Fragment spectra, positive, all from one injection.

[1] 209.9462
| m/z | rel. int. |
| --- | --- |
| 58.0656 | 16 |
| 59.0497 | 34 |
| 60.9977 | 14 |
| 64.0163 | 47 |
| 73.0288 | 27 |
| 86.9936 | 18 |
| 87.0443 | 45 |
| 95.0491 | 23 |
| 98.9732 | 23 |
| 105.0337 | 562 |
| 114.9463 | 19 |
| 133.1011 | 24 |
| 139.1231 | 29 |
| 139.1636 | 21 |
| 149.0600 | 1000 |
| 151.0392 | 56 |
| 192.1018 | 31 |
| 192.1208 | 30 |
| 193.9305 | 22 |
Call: No annotation. It comes off at 1.7 min.

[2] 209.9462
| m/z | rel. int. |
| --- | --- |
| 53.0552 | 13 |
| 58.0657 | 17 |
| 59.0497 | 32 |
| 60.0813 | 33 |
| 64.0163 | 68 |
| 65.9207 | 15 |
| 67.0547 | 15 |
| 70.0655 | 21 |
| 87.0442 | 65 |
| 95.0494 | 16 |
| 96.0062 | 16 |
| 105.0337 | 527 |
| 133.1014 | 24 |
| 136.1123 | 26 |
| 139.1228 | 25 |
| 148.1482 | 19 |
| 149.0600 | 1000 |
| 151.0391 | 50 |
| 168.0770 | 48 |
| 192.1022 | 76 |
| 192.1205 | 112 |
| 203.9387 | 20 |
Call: Not annotated. It comes off at 2.0 min.

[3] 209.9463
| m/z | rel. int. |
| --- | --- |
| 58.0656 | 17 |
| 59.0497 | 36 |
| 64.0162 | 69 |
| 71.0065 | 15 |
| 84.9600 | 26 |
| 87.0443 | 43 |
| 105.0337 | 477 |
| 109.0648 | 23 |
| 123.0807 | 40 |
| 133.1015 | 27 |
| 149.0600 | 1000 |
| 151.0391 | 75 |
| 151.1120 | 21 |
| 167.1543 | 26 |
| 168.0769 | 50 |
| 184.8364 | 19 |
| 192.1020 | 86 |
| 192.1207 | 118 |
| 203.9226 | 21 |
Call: Not annotated. It comes off at 2.4 min.

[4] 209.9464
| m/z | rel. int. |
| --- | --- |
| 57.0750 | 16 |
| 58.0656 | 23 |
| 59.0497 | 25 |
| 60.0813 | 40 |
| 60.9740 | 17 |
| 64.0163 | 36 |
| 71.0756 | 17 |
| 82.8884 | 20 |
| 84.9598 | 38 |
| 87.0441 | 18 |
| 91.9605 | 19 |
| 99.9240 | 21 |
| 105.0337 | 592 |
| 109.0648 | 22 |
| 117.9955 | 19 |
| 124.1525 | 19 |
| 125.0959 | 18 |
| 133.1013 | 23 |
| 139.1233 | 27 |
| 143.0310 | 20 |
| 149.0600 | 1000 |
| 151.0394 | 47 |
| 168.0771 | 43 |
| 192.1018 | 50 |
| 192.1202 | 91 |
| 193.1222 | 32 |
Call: Unassigned. It comes off at 2.8 min.

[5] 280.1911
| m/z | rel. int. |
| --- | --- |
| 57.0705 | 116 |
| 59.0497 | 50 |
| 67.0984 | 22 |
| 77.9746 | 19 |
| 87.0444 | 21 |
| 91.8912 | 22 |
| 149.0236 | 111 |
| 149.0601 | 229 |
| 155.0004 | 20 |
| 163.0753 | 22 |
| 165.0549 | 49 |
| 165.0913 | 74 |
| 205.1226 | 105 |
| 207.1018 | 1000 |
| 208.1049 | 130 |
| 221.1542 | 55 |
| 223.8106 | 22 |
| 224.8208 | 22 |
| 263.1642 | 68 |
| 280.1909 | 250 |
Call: Composition C16H26NO3+; not identified further. Confidence 1.00. It comes off at 2.9 min.
Assigned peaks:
280.1909 = precursor
263.1642 = C16H23O3+
221.1542 = C14H21O2+
207.1018 = C12H15O3+
205.1226 = C13H17O2+
165.0913 = C10H13O2+
165.0549 = C9H9O3+
149.0601 = C9H9O2+
149.0236 = C8H5O3+
59.0497 = C3H7O+
57.0705 = C4H9+

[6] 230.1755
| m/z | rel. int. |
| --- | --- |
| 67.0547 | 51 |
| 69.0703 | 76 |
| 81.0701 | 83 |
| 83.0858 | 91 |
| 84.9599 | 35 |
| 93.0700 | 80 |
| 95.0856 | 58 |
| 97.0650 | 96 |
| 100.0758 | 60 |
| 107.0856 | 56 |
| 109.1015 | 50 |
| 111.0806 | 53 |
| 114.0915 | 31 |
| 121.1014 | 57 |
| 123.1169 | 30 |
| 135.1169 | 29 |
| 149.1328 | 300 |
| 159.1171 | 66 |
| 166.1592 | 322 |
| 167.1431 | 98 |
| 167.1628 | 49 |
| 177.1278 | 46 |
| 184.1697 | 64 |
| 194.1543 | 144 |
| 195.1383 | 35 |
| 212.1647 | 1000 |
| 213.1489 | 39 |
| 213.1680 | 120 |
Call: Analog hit: Dodecanedioic acid | O=C(O)CCCCCCCCCCC(=O)O | [M+H]+ | delta -0.9840 | +HN -O. Likely C12H23NO3, observed as [M+H]+. The scaffold is a hypothesis. It comes off at 3.3 min.
Assigned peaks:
213.1489 = C12H21O3+
212.1647 = C12H22NO2+
195.1383 = C12H19O2+
194.1543 = C12H20NO+
184.1697 = C11H22NO+
177.1278 = C12H17O+
167.1431 = C11H19O+
166.1592 = C11H20N+
159.1171 = C12H15+
149.1328 = C11H17+
135.1169 = C10H15+
123.1169 = C9H15+
121.1014 = C9H13+
114.0915 = C6H12NO+
111.0806 = C7H11O+
109.1015 = C8H13+
107.0856 = C8H11+
100.0758 = C5H10NO+
97.0650 = C6H9O+
95.0856 = C7H11+
93.0700 = C7H9+
83.0858 = C6H11+
81.0701 = C6H9+
69.0703 = C5H9+
67.0547 = C5H7+

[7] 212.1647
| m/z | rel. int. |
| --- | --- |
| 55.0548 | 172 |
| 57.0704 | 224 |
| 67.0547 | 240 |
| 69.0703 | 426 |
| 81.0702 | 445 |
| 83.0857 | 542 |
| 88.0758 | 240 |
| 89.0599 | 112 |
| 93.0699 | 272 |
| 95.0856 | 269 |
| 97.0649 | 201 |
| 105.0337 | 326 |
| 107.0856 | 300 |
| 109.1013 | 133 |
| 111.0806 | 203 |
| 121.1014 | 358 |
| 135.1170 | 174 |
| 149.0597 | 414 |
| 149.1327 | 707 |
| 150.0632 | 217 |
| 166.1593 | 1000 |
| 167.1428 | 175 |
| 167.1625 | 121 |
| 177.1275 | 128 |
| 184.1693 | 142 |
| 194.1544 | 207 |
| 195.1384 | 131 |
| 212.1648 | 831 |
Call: Composition C12H22NO2+; not identified further. Confidence 1.00. It comes off at 3.3 min.
Assigned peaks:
212.1648 = precursor
195.1384 = C12H19O2+
194.1544 = C12H20NO+
184.1693 = C11H22NO+
177.1275 = C12H17O+
167.1428 = C11H19O+
166.1593 = C11H20N+
149.1327 = C11H17+
135.1170 = C10H15+
121.1014 = C9H13+
111.0806 = C7H11O+
109.1013 = C8H13+
107.0856 = C8H11+
105.0337 = C7H5O+
97.0649 = C6H9O+
95.0856 = C7H11+
93.0699 = C7H9+
88.0758 = C4H10NO+
83.0857 = C6H11+
81.0702 = C6H9+
69.0703 = C5H9+
67.0547 = C5H7+
57.0704 = C4H9+
55.0548 = C4H7+

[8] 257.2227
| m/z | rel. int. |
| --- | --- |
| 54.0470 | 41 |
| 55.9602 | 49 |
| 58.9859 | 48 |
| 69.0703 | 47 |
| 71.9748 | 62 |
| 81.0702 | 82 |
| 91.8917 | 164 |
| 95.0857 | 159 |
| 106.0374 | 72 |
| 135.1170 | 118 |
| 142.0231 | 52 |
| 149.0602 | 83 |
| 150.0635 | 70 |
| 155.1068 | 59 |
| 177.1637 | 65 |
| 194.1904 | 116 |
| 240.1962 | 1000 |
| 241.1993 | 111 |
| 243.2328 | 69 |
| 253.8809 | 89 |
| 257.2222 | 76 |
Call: Composition C14H29N2O2+; not identified further. Confidence 0.97. It comes off at 3.4 min.
Assigned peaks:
257.2222 = precursor
240.1962 = C14H26NO2+
194.1904 = C13H24N+
177.1637 = C13H21+
155.1068 = C9H15O2+
135.1170 = C10H15+
95.0857 = C7H11+
81.0702 = C6H9+
69.0703 = C5H9+
Possible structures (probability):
tetradecanediamide, NC(=O)CCCCCCCCCCCCC(N)=O as [M+H]+ 0.23
13-cyanotridecanoic acid, N#CCCCCCCCCCCCCC(=O)O as [M+NH4]+ 0.05
not listed 0.72

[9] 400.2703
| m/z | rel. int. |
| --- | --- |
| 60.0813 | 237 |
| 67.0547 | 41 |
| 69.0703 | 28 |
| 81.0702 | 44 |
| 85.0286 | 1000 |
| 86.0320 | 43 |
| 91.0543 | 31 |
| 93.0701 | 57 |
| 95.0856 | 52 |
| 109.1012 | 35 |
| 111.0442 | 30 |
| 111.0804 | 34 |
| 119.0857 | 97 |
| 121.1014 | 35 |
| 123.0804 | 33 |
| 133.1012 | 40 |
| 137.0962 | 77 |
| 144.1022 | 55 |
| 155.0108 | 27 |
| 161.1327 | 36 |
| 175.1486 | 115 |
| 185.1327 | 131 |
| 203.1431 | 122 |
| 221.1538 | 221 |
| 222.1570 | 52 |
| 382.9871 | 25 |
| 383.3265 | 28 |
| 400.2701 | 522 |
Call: [M+H]+ of CAR 14:2;O2, C21H37NO6 (rule-based lipid annotation). It comes off at 3.5 min.
Assigned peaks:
400.2701 = precursor
221.1538 = C14H21O2+
203.1431 = C14H19O+
185.1327 = C14H17+
175.1486 = C13H19+
144.1022 = C7H14NO2+
137.0962 = C9H13O+
119.0857 = C9H11+
95.0856 = C7H11+
93.0701 = C7H9+
85.0286 = C4H5O2+
81.0702 = C6H9+
67.0547 = C5H7+
60.0813 = C3H10N+

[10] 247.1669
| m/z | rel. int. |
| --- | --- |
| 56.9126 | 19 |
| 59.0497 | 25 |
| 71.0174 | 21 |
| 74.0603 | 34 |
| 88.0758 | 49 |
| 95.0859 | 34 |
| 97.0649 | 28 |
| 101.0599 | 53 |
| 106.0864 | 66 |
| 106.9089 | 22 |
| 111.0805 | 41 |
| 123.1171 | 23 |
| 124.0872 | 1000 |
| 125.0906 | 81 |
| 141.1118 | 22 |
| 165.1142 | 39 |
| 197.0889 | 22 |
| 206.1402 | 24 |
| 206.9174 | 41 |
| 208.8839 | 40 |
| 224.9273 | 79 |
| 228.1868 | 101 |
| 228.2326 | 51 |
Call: Composition C12H19N6+; not identified further. Confidence 0.97. It comes off at 3.6 min.
Assigned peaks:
124.0872 = C6H10N3+

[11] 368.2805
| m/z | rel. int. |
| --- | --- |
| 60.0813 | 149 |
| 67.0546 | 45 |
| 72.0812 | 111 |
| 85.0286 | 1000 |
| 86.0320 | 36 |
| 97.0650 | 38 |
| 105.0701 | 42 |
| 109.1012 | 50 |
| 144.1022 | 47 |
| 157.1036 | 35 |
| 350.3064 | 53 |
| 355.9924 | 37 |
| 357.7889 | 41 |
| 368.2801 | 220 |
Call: Composition C21H38NO4+; not identified further. Likely class: Fatty Acyls. Confidence 0.99. It comes off at 3.7 min.
Assigned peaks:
368.2801 = precursor
144.1022 = C7H14NO2+
109.1012 = C8H13+
105.0701 = C8H9+
85.0286 = C4H5O2+
72.0812 = C4H10N+
67.0546 = C5H7+
60.0813 = C3H10N+

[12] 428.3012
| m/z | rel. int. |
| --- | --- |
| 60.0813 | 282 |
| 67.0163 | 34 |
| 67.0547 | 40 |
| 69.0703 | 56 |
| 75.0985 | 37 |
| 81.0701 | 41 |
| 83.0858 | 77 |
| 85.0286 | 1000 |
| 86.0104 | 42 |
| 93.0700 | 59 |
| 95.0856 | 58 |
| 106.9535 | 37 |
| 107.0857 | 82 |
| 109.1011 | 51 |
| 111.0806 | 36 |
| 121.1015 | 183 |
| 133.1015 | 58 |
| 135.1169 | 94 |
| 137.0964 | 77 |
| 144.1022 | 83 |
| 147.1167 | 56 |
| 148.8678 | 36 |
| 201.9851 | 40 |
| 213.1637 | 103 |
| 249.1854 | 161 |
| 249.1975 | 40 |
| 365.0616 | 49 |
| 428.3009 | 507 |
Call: [M+H]+ of CAR 16:2;O2, C23H41NO6 (rule-based lipid annotation). It comes off at 3.8 min.
Assigned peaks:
428.3009 = precursor
249.1854 = C16H25O2+
213.1637 = C16H21+
147.1167 = C11H15+
144.1022 = C7H14NO2+
137.0964 = C9H13O+
135.1169 = C10H15+
133.1015 = C10H13+
121.1015 = C9H13+
109.1011 = C8H13+
107.0857 = C8H11+
95.0856 = C7H11+
93.0700 = C7H9+
85.0286 = C4H5O2+
83.0858 = C6H11+
81.0701 = C6H9+
69.0703 = C5H9+
67.0547 = C5H7+
60.0813 = C3H10N+

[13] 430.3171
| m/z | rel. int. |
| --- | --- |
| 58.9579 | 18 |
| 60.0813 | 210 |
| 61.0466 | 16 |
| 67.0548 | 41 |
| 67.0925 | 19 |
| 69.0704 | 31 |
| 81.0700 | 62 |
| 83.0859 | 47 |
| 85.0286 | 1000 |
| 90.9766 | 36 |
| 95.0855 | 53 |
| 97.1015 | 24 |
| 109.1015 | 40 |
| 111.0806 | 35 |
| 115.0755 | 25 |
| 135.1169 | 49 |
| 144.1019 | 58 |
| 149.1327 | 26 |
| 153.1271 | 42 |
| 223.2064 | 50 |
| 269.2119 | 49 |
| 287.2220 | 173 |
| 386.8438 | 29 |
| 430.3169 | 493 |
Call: Fragments are those of a acylcarnitine. Mass fits CAR 16:1;O2, C23H43NO6, as [M+H]+. The places of the oxygens and of any double bond are not determined. It comes off at 4.0 min.
Assigned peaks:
430.3169 = precursor
287.2220 = C16H31O4+
269.2119 = C16H29O3+
223.2064 = C15H27O+
153.1271 = C10H17O+
144.1019 = C7H14NO2+
135.1169 = C10H15+
95.0855 = C7H11+
85.0286 = C4H5O2+
83.0859 = C6H11+
81.0700 = C6H9+
67.0548 = C5H7+
60.0813 = C3H10N+

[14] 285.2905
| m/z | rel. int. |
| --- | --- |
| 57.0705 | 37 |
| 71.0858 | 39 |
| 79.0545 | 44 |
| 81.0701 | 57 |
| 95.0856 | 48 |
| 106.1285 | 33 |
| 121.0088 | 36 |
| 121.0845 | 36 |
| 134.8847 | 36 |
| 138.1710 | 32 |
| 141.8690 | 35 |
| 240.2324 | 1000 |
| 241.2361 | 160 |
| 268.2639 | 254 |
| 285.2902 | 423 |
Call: Likely formula C17H36N2O ([M+H]+, ion C17H37N2O+). Confidence 0.99. It comes off at 4.1 min.
Assigned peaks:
285.2902 = precursor
268.2639 = C17H34NO+
240.2324 = C15H30NO+
95.0856 = C7H11+
81.0701 = C6H9+
79.0545 = C6H7+

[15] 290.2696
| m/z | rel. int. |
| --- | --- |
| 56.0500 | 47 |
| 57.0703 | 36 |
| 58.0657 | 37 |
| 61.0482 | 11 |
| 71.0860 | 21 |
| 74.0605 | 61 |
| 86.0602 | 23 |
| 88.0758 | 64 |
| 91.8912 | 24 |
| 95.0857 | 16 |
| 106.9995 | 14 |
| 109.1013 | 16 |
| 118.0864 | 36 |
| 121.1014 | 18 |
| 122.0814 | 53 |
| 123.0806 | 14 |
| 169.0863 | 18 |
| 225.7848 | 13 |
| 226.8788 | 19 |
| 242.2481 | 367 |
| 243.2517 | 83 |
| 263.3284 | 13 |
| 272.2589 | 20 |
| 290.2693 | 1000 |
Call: Composition C16H36NO3+; not identified further. Likely class: Organonitrogen compounds. Confidence 0.99. It comes off at 4.1 min.
Assigned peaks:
290.2693 = precursor
272.2589 = C16H34NO2+
242.2481 = C15H32NO+
122.0814 = C4H12NO3+
121.1014 = C9H13+
118.0864 = C5H12NO2+
109.1013 = C8H13+
95.0857 = C7H11+
88.0758 = C4H10NO+
86.0602 = C4H8NO+
74.0605 = C3H8NO+
71.0860 = C5H11+
58.0657 = C3H8N+
57.0703 = C4H9+
56.0500 = C3H6N+

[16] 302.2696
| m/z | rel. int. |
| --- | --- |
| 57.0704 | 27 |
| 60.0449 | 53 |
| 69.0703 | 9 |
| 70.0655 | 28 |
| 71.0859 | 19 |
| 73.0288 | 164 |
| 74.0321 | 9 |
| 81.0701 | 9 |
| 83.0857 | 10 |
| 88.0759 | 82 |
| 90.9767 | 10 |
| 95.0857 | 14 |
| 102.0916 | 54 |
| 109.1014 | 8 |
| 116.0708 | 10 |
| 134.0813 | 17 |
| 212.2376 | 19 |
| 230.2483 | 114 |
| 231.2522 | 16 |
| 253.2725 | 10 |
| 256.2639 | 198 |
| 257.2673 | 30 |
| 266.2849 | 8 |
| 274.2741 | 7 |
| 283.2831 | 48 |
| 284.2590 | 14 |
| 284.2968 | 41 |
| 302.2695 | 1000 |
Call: Likely formula C17H35NO3 ([M+H]+, ion C17H36NO3+). Confidence 0.73. It comes off at 4.2 min.
Assigned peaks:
302.2695 = precursor
284.2590 = C17H34NO2+
256.2639 = C16H34NO+
230.2483 = C14H32NO+
212.2376 = C14H30N+
134.0813 = C5H12NO3+
116.0708 = C5H10NO2+
109.1014 = C8H13+
102.0916 = C5H12NO+
95.0857 = C7H11+
88.0759 = C4H10NO+
83.0857 = C6H11+
81.0701 = C6H9+
73.0288 = C3H5O2+
71.0859 = C5H11+
70.0655 = C4H8N+
69.0703 = C5H9+
60.0449 = C2H6NO+
57.0704 = C4H9+

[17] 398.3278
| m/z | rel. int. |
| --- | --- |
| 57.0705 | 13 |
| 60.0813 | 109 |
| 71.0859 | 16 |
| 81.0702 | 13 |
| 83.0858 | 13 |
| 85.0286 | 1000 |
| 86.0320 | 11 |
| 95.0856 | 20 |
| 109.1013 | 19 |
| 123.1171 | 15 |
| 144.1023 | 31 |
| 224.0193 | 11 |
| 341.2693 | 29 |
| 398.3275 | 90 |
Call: Composition C23H44NO4+; not identified further. Likely class: Fatty Acyls. Confidence 1.00. It comes off at 4.3 min.
Assigned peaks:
398.3275 = precursor
85.0286 = C4H5O2+
60.0813 = C3H10N+

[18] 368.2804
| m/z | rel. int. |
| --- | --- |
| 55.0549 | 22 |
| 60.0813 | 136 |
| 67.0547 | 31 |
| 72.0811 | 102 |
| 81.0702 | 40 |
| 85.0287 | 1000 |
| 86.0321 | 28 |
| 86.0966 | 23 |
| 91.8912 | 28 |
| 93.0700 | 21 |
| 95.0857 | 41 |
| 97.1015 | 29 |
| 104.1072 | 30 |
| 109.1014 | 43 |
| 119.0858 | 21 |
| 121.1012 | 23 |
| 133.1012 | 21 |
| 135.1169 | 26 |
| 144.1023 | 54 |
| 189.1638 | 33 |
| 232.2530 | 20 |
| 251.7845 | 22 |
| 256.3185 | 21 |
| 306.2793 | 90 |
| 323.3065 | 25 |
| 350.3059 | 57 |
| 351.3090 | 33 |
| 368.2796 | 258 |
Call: Composition C21H38NO4+; not identified further. Likely class: Fatty Acyls. Confidence 0.99. It comes off at 4.3 min.
Assigned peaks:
368.2796 = precursor
306.2793 = C20H36NO+
144.1023 = C7H14NO2+
109.1014 = C8H13+
95.0857 = C7H11+
85.0287 = C4H5O2+
81.0702 = C6H9+
72.0811 = C4H10N+
60.0813 = C3H10N+

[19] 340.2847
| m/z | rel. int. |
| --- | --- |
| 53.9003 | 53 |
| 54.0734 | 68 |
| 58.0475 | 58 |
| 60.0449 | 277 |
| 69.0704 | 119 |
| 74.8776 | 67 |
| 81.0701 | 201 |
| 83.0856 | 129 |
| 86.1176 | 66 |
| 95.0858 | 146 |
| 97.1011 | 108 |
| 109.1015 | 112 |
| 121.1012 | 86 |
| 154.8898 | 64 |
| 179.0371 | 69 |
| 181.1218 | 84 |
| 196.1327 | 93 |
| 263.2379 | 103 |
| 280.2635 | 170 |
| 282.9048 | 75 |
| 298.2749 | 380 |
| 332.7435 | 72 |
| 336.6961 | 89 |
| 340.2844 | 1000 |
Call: Composition C20H38NO3+; not identified further. Confidence 1.00. It comes off at 4.4 min.
Assigned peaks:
340.2844 = precursor
298.2749 = C18H36NO2+
280.2635 = C18H34NO+
263.2379 = C18H31O+
196.1327 = C11H18NO2+
181.1218 = C11H17O2+
121.1012 = C9H13+
109.1015 = C8H13+
97.1011 = C7H13+
95.0858 = C7H11+
83.0856 = C6H11+
81.0701 = C6H9+
69.0704 = C5H9+
60.0449 = C2H6NO+

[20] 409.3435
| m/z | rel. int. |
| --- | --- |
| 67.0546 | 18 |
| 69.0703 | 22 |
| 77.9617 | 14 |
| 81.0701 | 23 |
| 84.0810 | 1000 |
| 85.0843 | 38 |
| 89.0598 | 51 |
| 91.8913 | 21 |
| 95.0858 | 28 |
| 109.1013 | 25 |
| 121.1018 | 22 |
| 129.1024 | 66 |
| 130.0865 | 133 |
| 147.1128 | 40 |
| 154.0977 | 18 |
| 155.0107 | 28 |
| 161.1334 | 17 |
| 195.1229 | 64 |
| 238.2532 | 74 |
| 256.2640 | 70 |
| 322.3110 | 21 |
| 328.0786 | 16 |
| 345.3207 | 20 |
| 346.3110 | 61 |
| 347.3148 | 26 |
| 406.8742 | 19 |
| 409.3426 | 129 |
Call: Likely formula C24H44N2O3 ([M+H]+, ion C24H45N2O3+). Likely class: Carboxylic acids and derivatives. Confidence 0.95. It comes off at 4.4 min.
Assigned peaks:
409.3426 = precursor
346.3110 = C23H40NO+
256.2640 = C16H34NO+
238.2532 = C16H32N+
147.1128 = C6H15N2O2+
130.0865 = C6H12NO2+
129.1024 = C6H13N2O+
84.0810 = C5H10N+

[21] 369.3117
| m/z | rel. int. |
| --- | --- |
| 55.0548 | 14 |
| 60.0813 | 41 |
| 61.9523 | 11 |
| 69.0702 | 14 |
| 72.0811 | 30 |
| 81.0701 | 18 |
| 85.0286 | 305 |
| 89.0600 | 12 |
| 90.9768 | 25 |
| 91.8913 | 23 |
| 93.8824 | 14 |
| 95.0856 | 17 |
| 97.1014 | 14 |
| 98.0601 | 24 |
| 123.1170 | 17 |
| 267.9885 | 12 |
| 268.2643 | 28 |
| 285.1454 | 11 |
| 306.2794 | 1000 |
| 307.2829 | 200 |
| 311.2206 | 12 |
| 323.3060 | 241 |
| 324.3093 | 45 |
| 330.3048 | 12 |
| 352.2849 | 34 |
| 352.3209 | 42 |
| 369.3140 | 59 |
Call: Likely formula C21H40N2O3 ([M+H]+, ion C21H41N2O3+). Confidence 0.90. It comes off at 4.5 min.
Assigned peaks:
369.3140 = precursor
323.3060 = C20H39N2O+
306.2794 = C20H36NO+
85.0286 = C4H5O2+
60.0813 = C3H10N+

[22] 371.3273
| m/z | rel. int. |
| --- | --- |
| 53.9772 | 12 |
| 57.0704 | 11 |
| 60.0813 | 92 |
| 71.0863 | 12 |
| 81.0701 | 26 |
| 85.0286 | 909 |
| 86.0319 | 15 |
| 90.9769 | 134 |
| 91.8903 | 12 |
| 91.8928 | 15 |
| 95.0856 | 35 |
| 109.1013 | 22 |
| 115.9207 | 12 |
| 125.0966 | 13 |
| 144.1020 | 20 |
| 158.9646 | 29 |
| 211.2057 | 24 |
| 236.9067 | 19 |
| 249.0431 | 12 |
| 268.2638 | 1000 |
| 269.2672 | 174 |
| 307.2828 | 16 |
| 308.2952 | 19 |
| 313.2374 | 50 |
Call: Composition C21H43N2O3+; not identified further. Likely class: Carboxylic acids and derivatives. Confidence 1.00. It comes off at 4.5 min.
Assigned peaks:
268.2638 = C17H34NO+
85.0286 = C4H5O2+
60.0813 = C3H10N+

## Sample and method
Source: Mus musculus
Instrument: Q Exactive
Study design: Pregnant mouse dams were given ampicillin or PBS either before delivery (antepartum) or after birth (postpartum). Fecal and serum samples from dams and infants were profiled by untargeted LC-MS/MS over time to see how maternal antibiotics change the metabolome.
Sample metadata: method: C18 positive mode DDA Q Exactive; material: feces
Dataset: Maternal Infant Mouse Antibiotics
Keywords: antibiotics, milk
MassIVE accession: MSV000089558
